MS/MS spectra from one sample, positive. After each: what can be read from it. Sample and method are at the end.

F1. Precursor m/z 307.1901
93.0703 165 C7H9+
95.0859 252 C7H11+
99.0445 205
105.0702 190 C8H9+
107.0858 225 C8H11+
109.0650 159 C7H9O+
109.1014 156 C8H13+
119.0858 229 C9H11+
121.1014 201
133.1012 160
145.1012 205
149.0961 181
159.1168 202
173.0960 163
173.1328 175
175.1120 163 C12H15O+
187.1118 229 C13H15O+
187.1477 172 C14H19+
201.1273 187 C14H17O+
215.1073 155
215.1431 206 C15H19O+
219.1378 237 C14H19O2+
229.1228 311 C15H17O2+
229.1585 237 C16H21O+
233.1535 289 C15H21O2+
243.1739 197 C17H23O+
247.1320 282
247.1694 257 C16H23O2+
257.1536 156
261.1852 410 C17H25O2+
271.1693 193 C18H23O2+
275.1280 210
275.1641 203
289.1444 225
289.1799 999 C18H25O3+
307.1905 622 C18H27O4+ precursor
Best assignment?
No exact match. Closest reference: parthenolide, C=C1C(=O)OC2C1CCC(C)=CCCC1(C)OC21 ([M+H]+ 249.1485), shifted by +58.0419 (+C3H6O). Formula C18H26O4, [M+H]+. The link is tentative. Observed at 9.2 min.

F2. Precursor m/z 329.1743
95.0863 125 C7H11+
105.0703 144 C8H9+
107.0858 169 C8H11+
119.0858 162 C9H11+
121.1014 121
123.0807 109
131.0856 110 C10H11+
133.1014 125
135.0805 122
145.1011 136
157.1010 142 C12H13+
159.1167 143
169.1008 111 C13H13+
171.1171 123 C13H15+
173.0959 130
183.1169 123 C14H15+
187.1115 115 C13H15O+
195.1173 111 C15H15+
199.1121 129 C14H15O+
209.1328 128 C16H17+
213.1274 131 C15H17O+
223.1484 149 C17H19+
227.1069 132 C15H15O2+
227.1416 126
241.1223 124 C16H17O2+
241.1583 119 C17H21O+
251.1438 143 C18H19O+
255.1379 173 C17H19O2+
265.1584 110 C19H21O+
269.1178 115 C17H17O3+
269.1538 292 C18H21O2+
283.1693 377 C19H23O2+
297.1490 141 C19H21O3+
311.1642 441 C20H23O3+
311.2002 159
329.1742 999 C20H25O4+ precursor
What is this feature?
Composition C20H25O4+; not identified further. Observed at 9.4 min.

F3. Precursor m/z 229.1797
81.0705 98 C6H9+
83.0861 91 C6H11+
95.0860 370 C7H11+
99.0808 51 C6H11O+
109.1016 32
123.0806 399
127.1118 37
137.1325 453 C10H17+
139.1118 48 C9H15O+
141.0910 711 C8H13O2+
151.1482 67 C11H19+
155.1430 999 C10H19O+
169.1587 196 C11H21O+
183.1169 83
187.1119 34
197.1536 745 C12H21O2+
201.1273 67
211.1118 58
Annotation?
C13H25O3+; most likely C13H24O3 as [M+H]+. No structure assigned. Observed at 9.4 min.

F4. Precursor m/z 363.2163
81.0704 410 C6H9+
93.0704 358 C7H9+
95.0860 547 C7H11+
107.0858 531 C8H11+
109.0652 338 C7H9O+
109.1013 421 C8H13+
115.0392 999 C5H7O3+
116.0425 469
119.0856 513 C9H11+
121.1015 456
133.1013 396
135.0805 462
145.1015 450
149.0960 377
157.1013 377 C12H13+
159.1166 401
171.1166 337 C13H15+
173.0961 330
173.1325 318 C13H17+
175.1116 342 C12H15O+
183.1173 337 C14H15+
187.1115 337 C13H15O+
201.1274 331 C14H17O+
229.1225 346 C15H17O2+
257.1537 337 C17H21O2+
271.1692 371 C18H23O2+
273.0081 416
285.1491 346 C18H21O3+
285.1853 613 C19H25O2+
303.1957 315 C19H27O3+
313.1801 374 C20H25O3+
331.1535 314
331.1905 530 C20H27O4+
345.1691 377
345.2066 689 C21H29O4+
363.2167 892 C21H31O5+ precursor
Which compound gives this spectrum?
C21H31O5+; most likely C21H30O5 as [M+H]+. No structure assigned. Observed at 9.4 min.

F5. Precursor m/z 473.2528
81.0706 456 C6H9+
93.0704 343 C7H9+
95.0498 282 C6H7O+
95.0860 550 C7H11+
105.0703 420 C8H9+
107.0859 633 C8H11+
109.0652 402 C7H9O+
109.1015 441 C8H13+
119.0858 527 C9H11+
121.0652 253 C8H9O+
121.1013 625
123.0806 298
123.1171 419 C9H15+
131.0854 273 C10H11+
133.1013 534
135.0807 407
135.1170 396 C10H15+
137.0963 296 C9H13O+
145.1012 409
147.0808 302 C10H11O+
147.1171 276 C11H15+
149.0961 371
157.1011 363 C12H13+
159.1170 523
161.0963 354
161.1323 316 C12H17+
163.1120 289 C11H15O+
171.1161 319 C13H15+
173.0959 330
173.1325 300 C13H17+
175.1117 322 C12H15O+
189.1277 249 C13H17O+
201.1274 267 C14H17O+
203.1075 253 C13H15O2+
455.2317 301
473.2552 999 C27H37O7+ precursor
Best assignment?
Composition C27H37O7+; not identified further. Observed at 9.5 min.

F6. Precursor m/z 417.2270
81.0705 333 C6H9+
93.0705 342 C7H9+
95.0860 464 C7H11+
105.0702 346 C8H9+
107.0859 452 C8H11+
109.0651 331 C7H9O+
109.1015 406 C8H13+
119.0859 410 C9H11+
121.1014 495
123.0807 341
123.1170 236 C9H15+
131.0854 262 C10H11+
133.1012 507
135.0805 323
135.1167 245 C10H15+
137.0964 213 C9H13O+
145.1013 396
147.1170 289 C11H15+
149.0961 315
151.0755 232 C9H11O2+
157.1012 322 C12H13+
159.1169 319
161.0959 319
163.1116 214 C11H15O+
165.0910 213 C10H13O2+
171.1168 254 C13H15+
173.0966 235
187.1113 298 C13H15O+
189.1278 209 C13H17O+
191.1064 220 C12H15O2+
215.1431 226 C15H19O+
339.1955 210 C22H27O3+
381.2468 219
399.2125 395
399.2601 343
417.2270 999 C24H33O6+ precursor
What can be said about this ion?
Composition C24H33O6+; not identified further. Observed at 9.7 min.

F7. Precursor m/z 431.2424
81.0704 338 C6H9+
93.0703 298 C7H9+
95.0860 418 C7H11+
99.0444 206 C5H7O2+
105.0701 289 C8H9+
107.0859 447 C8H11+
109.0651 296 C7H9O+
109.1015 352 C8H13+
119.0857 438 C9H11+
121.0651 212 C8H9O+
121.1015 392
123.0805 252
123.1172 250 C9H15+
131.0858 206 C10H11+
133.1014 398
135.0806 324
135.1169 206 C10H15+
145.1011 368
147.0806 205 C10H11O+
147.1168 322 C11H15+
149.0961 364
157.1015 260 C12H13+
159.1167 278
161.0962 270
163.1121 264 C11H15O+
165.0913 195 C10H13O2+
171.1173 203 C13H15+
173.0961 235
173.1325 254 C13H17+
175.1116 267 C12H15O+
177.0911 209 C11H13O2+
187.1120 234 C13H15O+
189.1269 212 C13H17O+
312.2974 207
413.2300 337
431.2455 999 C25H35O6+ precursor
What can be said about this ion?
C25H35O6+; most likely C25H34O6 as [M+H]+. No structure assigned. Observed at 9.7 min.

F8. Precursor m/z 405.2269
81.0705 477 C6H9+
93.0705 369 C7H9+
95.0861 523 C7H11+
105.0706 305 C8H9+
107.0860 578 C8H11+
109.0651 327 C7H9O+
109.1015 482 C8H13+
119.0858 442 C9H11+
121.1013 456
123.0809 344
123.1169 242 C9H15+
131.0852 256 C10H11+
133.1014 537
135.0805 371
135.1169 299 C10H15+
137.0962 258 C9H13O+
145.1012 463
147.0805 259 C10H11O+
147.1169 326 C11H15+
149.0962 367
151.0751 225 C9H11O2+
157.1011 266 C12H13+
159.1168 336
161.0962 300
171.1170 289 C13H15+
173.0956 286
173.1328 305 C13H17+
185.1327 230 C14H17+
191.1059 227 C12H15O2+
201.1273 233 C14H17O+
203.1071 230 C13H15O2+
327.1956 271 C21H27O3+
373.2011 279 C22H29O5+
387.2115 360
387.2616 341
405.2297 999 C23H33O6+ precursor
What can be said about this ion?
Composition C23H33O6+; not identified further. Observed at 9.7 min.

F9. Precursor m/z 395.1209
116.0497 134
117.0576 49
134.0601 91 C8H8NO+
145.0260 91 C7H4F3+ (piece *c1cccc(C(F)(F)F)c1)
148.0756 260 C9H10NO+
186.0525 999 C9H7F3N+ (piece *N=C(C)c1cccc(C(F)(F)F)c1)
Identity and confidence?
Neutral formula C19H17F3N2O4 ([M+H]+); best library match Trifloxystrobin CGA 321113, SMILES c1ccc(C(C)=NOCc2ccccc2C(=NOC)C(=O)O)cc1C(F)(F)F. Observed at 9.8 min.

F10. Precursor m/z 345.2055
81.0705 231 C6H9+
93.0704 225 C7H9+
95.0860 269 C7H11+
105.0703 235 C8H9+
107.0859 245 C8H11+
109.1015 198 C8H13+
119.0858 322 C9H11+
121.1013 221
133.1013 249
135.0807 223
145.1013 290
147.1169 203 C11H15+
149.0960 185
157.1013 234 C12H13+
159.1170 241
161.0962 175
171.1167 188 C13H15+
173.0962 200
183.1169 194 C14H15+
187.1116 192 C13H15O+
199.1118 169 C14H15O+
211.1118 169 C15H15O+
225.1274 240 C16H17O+
239.1435 200 C17H19O+
243.1381 189 C16H19O2+
267.1743 216 C19H23O+
271.1335 218 C17H19O3+
285.1490 246 C18H21O3+
285.1853 315 C19H25O2+
299.1645 173 C19H23O3+
299.2008 254 C20H27O2+
313.1436 218
313.1808 224 C20H25O3+
327.1585 246
327.1959 524 C21H27O3+
345.2062 999 C21H29O4+ precursor
What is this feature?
Composition C21H29O4+; not identified further. Observed at 9.8 min.

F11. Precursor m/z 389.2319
81.0704 359 C6H9+
93.0703 280 C7H9+
95.0860 480 C7H11+
105.0703 385 C8H9+
107.0859 491 C8H11+
109.0650 289 C7H9O+
109.1015 338 C8H13+
119.0856 414 C9H11+
121.1014 447
123.0806 308
123.1170 217 C9H15+
131.0856 294 C10H11+
133.1013 453
135.0802 310
135.1167 251 C10H15+
137.0963 229 C9H13O+
145.1011 407
147.0801 290 C10H11O+
147.1166 323 C11H15+
149.0961 261
157.1012 274 C12H13+
159.1169 326
161.0960 281
171.1164 274 C13H15+
173.0964 242
173.1326 270 C13H17+
175.1119 252 C12H15O+
185.1328 224 C14H17+
311.1642 256 C20H23O3+
311.2009 381 C21H27O2+
343.2265 227 C22H31O3+
353.2100 270
357.1683 230
357.2088 298
371.2218 428 C23H31O4+
389.2325 999 C23H33O5+ precursor
Identity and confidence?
Composition C23H33O5+; not identified further. Observed at 9.8 min.

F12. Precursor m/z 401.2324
81.0704 433 C6H9+
93.0702 351 C7H9+
95.0496 262 C6H7O+
95.0860 445 C7H11+
105.0702 347 C8H9+
107.0859 531 C8H11+
109.0652 279 C7H9O+
109.1014 441 C8H13+
119.0857 421 C9H11+
121.0647 225 C8H9O+
121.1013 445
123.0807 270
123.1171 399 C9H15+
131.0854 241 C10H11+
133.1012 509
135.0803 298
135.1166 287 C10H15+
145.1012 427
147.1167 306 C11H15+
149.0960 385
157.1010 229 C12H13+
159.1166 418
161.0961 291
161.1324 219 C12H17+
171.1165 272 C13H15+
173.1326 207 C13H17+
175.1115 227 C12H15O+
185.1319 221 C14H17+
187.1120 228 C13H15O+
189.1271 229 C13H17O+
201.1272 241 C14H17O+
229.1227 226 C15H17O2+
369.2058 400 C23H29O4+
383.2177 429
383.2641 359
401.2310 999 C24H33O5+ precursor
Identity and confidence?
Composition C24H33O5+; not identified further. Observed at 10.0 min.

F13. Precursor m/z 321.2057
81.0704 135 C6H9+
93.0704 116 C7H9+
95.0859 185 C7H11+
97.0288 252 C5H5O2+
105.0701 92 C8H9+
107.0859 184 C8H11+
109.1014 160 C8H13+
119.0858 146 C9H11+
121.1014 183
123.0805 129
123.1171 97 C9H15+
133.1012 141
135.0805 128
135.1169 107 C10H15+
145.1009 113
147.1167 113 C11H15+
159.1167 127
163.1116 120 C11H15O+
173.1324 121 C13H17+
177.1269 111 C12H17O+
187.1119 91 C13H15O+
191.1429 411 C13H19O+
201.1275 101 C14H17O+
215.1428 111 C15H19O+
219.1377 945 C14H19O2+
229.1584 98 C16H21O+
243.1379 94 C16H19O2+
243.1740 112 C17H23O+
261.1493 112 C16H21O3+
261.1852 131 C17H25O2+
271.1695 108 C18H23O2+
275.2011 122 C18H27O2+
289.1801 283 C18H25O3+
303.1960 186 C19H27O3+
303.2324 117
321.2065 999 C19H29O4+ precursor
Annotation?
Composition C19H29O4+; not identified further. Observed at 10.0 min.

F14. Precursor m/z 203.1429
81.0705 37 C6H9+
91.0547 21 C7H7+
93.0704 24 C7H9+
95.0495 12 C6H7O+
95.0860 89 C7H11+
97.0652 40 C6H9O+
105.0702 70 C8H9+
107.0859 42 C8H11+
109.0651 14 C7H9O+
109.1016 26 C8H13+
117.0701 27 C9H9+
119.0858 153 C9H11+
121.1016 24
123.0807 15
123.1173 13 C9H15+
129.0701 18 C10H9+
131.0856 35 C10H11+
133.0649 15 C9H9O+
133.1013 91
142.0776 12
143.0855 75 C11H11+
145.1012 71
147.0804 41 C10H11O+
147.1169 70 C11H15+
156.0932 11
157.1012 95 C12H13+
159.1168 88
161.0961 86
161.1325 90 C12H17+
170.1089 31 C13H14+•
175.1116 39 C12H15O+
175.1481 31 C13H19+
176.0362 11
185.1325 125 C14H17+
188.1190 14
203.1431 999 C14H19O+ precursor
Identity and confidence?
Composition C14H19O+; not identified further. Observed at 10.0 min.

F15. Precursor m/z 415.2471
81.0704 717 C6H9+
93.0704 618 C7H9+
95.0496 403 C6H7O+
95.0860 999 C7H11+
105.0702 663 C8H9+
107.0859 953 C8H11+
109.0651 532 C7H9O+
109.1014 706 C8H13+
119.0858 905 C9H11+
121.0650 493 C8H9O+
121.1013 766
123.0804 502
123.1170 413 C9H15+
131.0854 575 C10H11+
133.1014 997
135.0804 540
135.1169 544 C10H15+
137.0961 385 C9H13O+
145.1012 765
147.1169 473 C11H15+
149.0959 529
157.1012 550 C12H13+
159.1170 706
161.0960 495
163.1123 480 C11H15O+
171.1159 444 C13H15+
173.0961 426
173.1320 408 C13H17+
175.1117 390 C12H15O+
177.0913 442 C11H13O2+
185.1324 434 C14H17+
187.1113 399 C13H15O+
203.1067 399 C13H15O2+
365.2117 392 C24H29O3+
383.2237 479
397.2372 860 C25H33O4+
What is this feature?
Composition C25H35O5+; not identified further. Observed at 10.0 min.

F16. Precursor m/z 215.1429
91.0547 14 C7H7+
93.0704 16 C7H9+
95.0498 13 C6H7O+
95.0861 21 C7H11+
105.0702 25 C8H9+
117.0703 15 C9H9+
119.0859 33 C9H11+
129.0699 13 C10H9+
131.0855 47 C10H11+
133.1013 36
135.0804 20
143.0855 27 C11H11+
145.0650 18 C10H9O+
145.1012 126
155.0856 38 C12H11+
156.0934 16
157.1009 41 C12H13+
158.0728 24
158.9626 24
159.0806 96 C11H11O+
159.1168 50
160.0883 24
169.1010 33 C13H13+
171.1167 31 C13H15+
172.0882 37 C12H12O+•
173.0961 248
173.1324 46 C13H17+
182.1089 33 C14H14+•
185.0963 21 C13H13O+
186.1039 38 C13H14O+•
187.1117 61 C13H15O+
187.1480 43 C14H19+
197.0968 15
197.1324 60 C15H17+
200.1197 60 C14H16O+•
215.1429 999 C15H19O+ precursor
What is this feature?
Composition C15H19O+; not identified further. Observed at 10.1 min.

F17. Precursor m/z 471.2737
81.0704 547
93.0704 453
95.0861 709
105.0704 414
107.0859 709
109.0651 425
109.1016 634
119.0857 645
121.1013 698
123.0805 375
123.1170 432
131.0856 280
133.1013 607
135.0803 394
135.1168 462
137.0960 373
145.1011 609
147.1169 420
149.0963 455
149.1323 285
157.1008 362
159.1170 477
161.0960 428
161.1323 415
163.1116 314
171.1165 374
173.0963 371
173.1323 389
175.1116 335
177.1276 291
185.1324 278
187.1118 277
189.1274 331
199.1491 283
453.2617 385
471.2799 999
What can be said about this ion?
No annotation. Observed at 10.1 min.

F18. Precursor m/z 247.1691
81.0706 37 C6H9+
85.1017 113 C6H13+
91.0546 33 C7H7+
93.0703 61 C7H9+
95.0859 84 C7H11+
105.0701 56 C8H9+
107.0858 42 C8H11+
109.1014 35 C8H13+
111.0808 47 C7H11O+
119.0857 68 C9H11+
121.1013 35
123.0806 57
124.0871 216
125.0962 235 C8H13O+
131.0854 74 C10H11+
133.1012 48
135.0804 46
137.0960 34 C9H13O+
145.1011 166
149.0959 46
159.0803 59 C11H11O+
159.1168 146
163.1115 51 C11H15O+
173.0962 108
173.1323 83 C13H17+
177.0909 55 C11H13O2+
187.1117 112 C13H15O+
187.1480 136 C14H19+
191.1064 87 C12H15O2+
201.1271 81 C14H17O+
201.1637 85 C15H21+
205.1220 46 C13H17O2+
215.1428 80 C15H19O+
229.1221 70
229.1582 73 C16H21O+
247.1690 999 C16H23O2+ precursor
Identity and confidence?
Composition C16H23O2+; not identified further. Observed at 10.1 min.

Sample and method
Source given for the study: environmental samples
Acquired on: Q Exactive
Preparation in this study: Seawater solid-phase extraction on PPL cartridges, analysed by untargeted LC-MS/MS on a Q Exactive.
Extract: PPL solid-phase extraction
Material: coastal sea water DOM
Title: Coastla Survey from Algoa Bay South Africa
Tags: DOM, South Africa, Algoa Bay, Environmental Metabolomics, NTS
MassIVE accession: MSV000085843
